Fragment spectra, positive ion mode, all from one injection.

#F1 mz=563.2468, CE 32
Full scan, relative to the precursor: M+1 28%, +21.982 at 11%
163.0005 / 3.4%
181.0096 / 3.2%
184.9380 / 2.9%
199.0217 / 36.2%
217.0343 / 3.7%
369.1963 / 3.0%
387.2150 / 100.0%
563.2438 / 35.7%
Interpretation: Ion C27H40NaO11+, likely [M+Na]+ of C27H40O11; structure open. RT 654 s.
Fragment ions: 199.0217 = C6H8NaO6+ | 387.2150 = C21H32NaO5+ loss of C6H8O6 | 563.2438 = precursor
Chance of each structure for C27H40O11 [M+Na]+: 0.16 Tetrahydroaldosterone-3-glucuronide, CC12CCC(OC3OC(C(=O)O)C(O)C(O)C3O)CC1CCC1C2C2CC3(C(O)O2)C(C(=O)CO)CCC13 | 0.12 CC12CCC(O)CC1CCC1C2C(=O)CC2(C)C1CCC2(O)C(=O)COC1OC(C(=O)O)C(O)C(O)C1O | 0.72 none of these

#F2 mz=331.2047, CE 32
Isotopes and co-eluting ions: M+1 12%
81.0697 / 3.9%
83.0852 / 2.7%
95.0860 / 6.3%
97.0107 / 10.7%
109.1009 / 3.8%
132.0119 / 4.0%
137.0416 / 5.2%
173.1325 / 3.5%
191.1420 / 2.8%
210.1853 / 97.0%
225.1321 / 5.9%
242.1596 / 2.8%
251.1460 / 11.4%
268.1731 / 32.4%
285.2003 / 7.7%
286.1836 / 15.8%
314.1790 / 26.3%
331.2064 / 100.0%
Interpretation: Composition C16H31N2O3S+; not identified further. Likely class: Carboxylic acids and derivatives. RT 654 s.
Fragment ions: 81.0697 = C6H9+ | 95.0860 = C7H11+ | 97.0107 = C5H5S+ | 132.0119 = C4H6NO2S+ loss of C12H25NO | 137.0416 = C8H9S+ loss of C8H22N2O3 | 210.1853 = C13H24NO+ loss of C3H7NO2S | 251.1460 = C15H23OS+ loss of CH8N2O2 | 268.1731 = C15H26NOS+ loss of CH5NO2 | 285.2003 = C15H29N2OS+ loss of CH2O2 | 286.1836 = C15H28NO2S+ loss of CH3NO | 314.1790 = C16H28NO3S+ loss of NH3 | 331.2064 = precursor

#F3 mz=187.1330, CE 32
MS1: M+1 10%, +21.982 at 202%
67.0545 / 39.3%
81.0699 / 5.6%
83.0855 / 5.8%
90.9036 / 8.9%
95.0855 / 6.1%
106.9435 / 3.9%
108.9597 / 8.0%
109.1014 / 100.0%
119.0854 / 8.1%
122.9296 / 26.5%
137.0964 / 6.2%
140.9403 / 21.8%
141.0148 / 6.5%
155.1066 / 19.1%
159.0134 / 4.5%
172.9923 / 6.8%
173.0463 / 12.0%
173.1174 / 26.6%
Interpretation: Ion C10H19O3+, likely [M+H]+ of C10H18O3; structure open. RT 657 s.
Fragment ions: 67.0545 = C5H7+ loss of C5H12O3 | 81.0699 = C6H9+ loss of C4H10O3 | 83.0855 = C6H11+ loss of C4H8O3 | 95.0855 = C7H11+ loss of C3H8O3 | 109.1014 = C8H13+ loss of C2H6O3 | 119.0854 = C9H11+ loss of CH8O3 | 137.0964 = C9H13O+ loss of CH6O2 | 155.1066 = C9H15O2+ loss of CH4O | 173.1174 = C9H17O3+ loss of CH2
Chance of each structure for C10H18O3 [M+H]+: 0.18 Methyl 9-oxononanoate, COC(=O)CCCCCCCC=O | 0.07 methyl 8-oxononanoate, COC(=O)CCCCCCC(C)=O | 0.75 none of these

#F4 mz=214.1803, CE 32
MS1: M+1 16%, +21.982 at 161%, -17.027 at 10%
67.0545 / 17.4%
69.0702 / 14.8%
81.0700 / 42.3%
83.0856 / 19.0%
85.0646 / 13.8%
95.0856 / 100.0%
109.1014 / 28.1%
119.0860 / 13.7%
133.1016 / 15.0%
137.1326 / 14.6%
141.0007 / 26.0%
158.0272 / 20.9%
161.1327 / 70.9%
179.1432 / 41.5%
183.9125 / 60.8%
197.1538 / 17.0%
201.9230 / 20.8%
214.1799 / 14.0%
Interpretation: Composition C12H24NO2+; not identified further. RT 659 s.
Fragment ions: 67.0545 = C5H7+ loss of C7H17NO2 | 69.0702 = C5H9+ loss of C7H15NO2 | 81.0700 = C6H9+ loss of C6H15NO2 | 83.0856 = C6H11+ loss of C6H13NO2 | 85.0646 = C5H9O+ loss of C7H15NO | 95.0856 = C7H11+ loss of C5H13NO2 | 109.1014 = C8H13+ loss of C4H11NO2 | 119.0860 = C9H11+ loss of C3H13NO2 | 133.1016 = C10H13+ loss of C2H11NO2 | 137.1326 = C10H17+ loss of C2H7NO2 | 161.1327 = C12H17+ loss of 2 H2O + NH3 | 179.1432 = C12H19O+ loss of H2O + NH3 | 197.1538 = C12H21O2+ loss of NH3 | 214.1799 = precursor

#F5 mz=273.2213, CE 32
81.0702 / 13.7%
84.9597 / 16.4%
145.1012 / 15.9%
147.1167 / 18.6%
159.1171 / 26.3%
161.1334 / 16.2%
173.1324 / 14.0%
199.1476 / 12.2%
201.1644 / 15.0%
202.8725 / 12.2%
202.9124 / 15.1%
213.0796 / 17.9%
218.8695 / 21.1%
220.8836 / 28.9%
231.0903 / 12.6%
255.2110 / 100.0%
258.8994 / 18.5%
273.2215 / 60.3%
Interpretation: Composition C19H29O+; not identified further. RT 665 s.
Fragment ions: 81.0702 = C6H9+ loss of C13H20O | 145.1012 = C11H13+ loss of C8H16O | 147.1167 = C11H15+ loss of C8H14O | 159.1171 = C12H15+ loss of C7H14O | 161.1334 = C12H17+ loss of C7H12O | 173.1324 = C13H17+ loss of C6H12O | 199.1476 = C15H19+ loss of C4H10O | 201.1644 = C15H21+ loss of C4H8O | 255.2110 = C19H27+ loss of H2O | 273.2215 = precursor

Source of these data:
Sample origin: Homo sapiens
Instrument: Thermo Q Exactive HF-X Orbitrap
Sample: run type: standard; material: NIST SRM 1950 blood plasma; chromatography: Reversed phase; Acquity UPLC HSS T3 C18 (100 x 2.1mm, 1.8um)
Study: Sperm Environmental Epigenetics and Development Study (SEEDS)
